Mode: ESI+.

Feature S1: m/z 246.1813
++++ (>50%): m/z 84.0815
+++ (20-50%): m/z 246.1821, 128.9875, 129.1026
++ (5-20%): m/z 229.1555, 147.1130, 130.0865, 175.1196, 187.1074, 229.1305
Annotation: Ion C11H24N3O3+, likely [M+H]+ of C11H23N3O3; structure open. Class: Carboxylic acids and derivatives. Eluted at 0.6 min.
Fragment ions: 246.1821 C11H24N3O3+ (precursor) | 229.1555 C11H21N2O3+ (loss of NH3) | 147.1130 C6H15N2O2+ (loss of C5H9NO) | 130.0865 C6H12NO2+ | 129.1026 C6H13N2O+ | 84.0815 C5H10N+
Candidates for C11H23N3O3 [M+H]+, with the chance of each: Lysylvaline, CC(C)C(NC(=O)C(N)CCCCN)C(=O)O: 0.07 | 6-amino-2-(5-aminopentanoylamino)hexanoic acid, NCCCCC(=O)NC(CCCCN)C(=O)O (in silico): 0.03 | not listed: 0.90

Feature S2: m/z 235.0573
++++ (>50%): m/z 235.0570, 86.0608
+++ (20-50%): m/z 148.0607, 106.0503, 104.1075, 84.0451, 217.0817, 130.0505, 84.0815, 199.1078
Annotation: Ion formula C6H13KN4NaO2+; adduct and structure open. Another ion of the same compound would help confirm this. Eluted at 0.6 min.
Fragment ions: 235.0570 C6H13KN4NaO2+ (precursor) | 86.0608 C4H8NO+ | 84.0815 C5H10N+ | 84.0451 C4H6NO+

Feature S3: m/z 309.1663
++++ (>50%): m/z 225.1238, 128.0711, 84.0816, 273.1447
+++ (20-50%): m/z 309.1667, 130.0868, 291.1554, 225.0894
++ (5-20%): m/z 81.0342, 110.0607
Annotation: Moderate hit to fructosyl-lysine, NC(CCCCNCC(=O)C(O)C(O)C(O)CO)C(=O)O; C12H24N2O7 as [M+H]+. The formula is firmer than the structure. Class: Carboxylic acids and derivatives. Eluted at 0.6 min.
Fragment ions: 309.1667 C12H25N2O7+ (precursor) | 291.1554 C12H23N2O6+ (loss of H2O) | 273.1447 C12H21N2O5+ (loss of 2 H2O) | 225.1238 C11H17N2O3+ (loss of CH8O4) | 130.0868 C6H12NO2+ | 128.0711 C6H10NO2+ | 110.0607 C6H8NO+ | 84.0816 C5H10N+ | 81.0342 C5H5O+

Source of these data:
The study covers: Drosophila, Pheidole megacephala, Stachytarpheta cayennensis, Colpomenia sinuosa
Instrument: Q Exactive
Method: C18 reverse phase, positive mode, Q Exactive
Material: insect
Latitude and longitude as deposited: 21.64 N, 158.06 W
Extract: methanol-water (4:1)
Study: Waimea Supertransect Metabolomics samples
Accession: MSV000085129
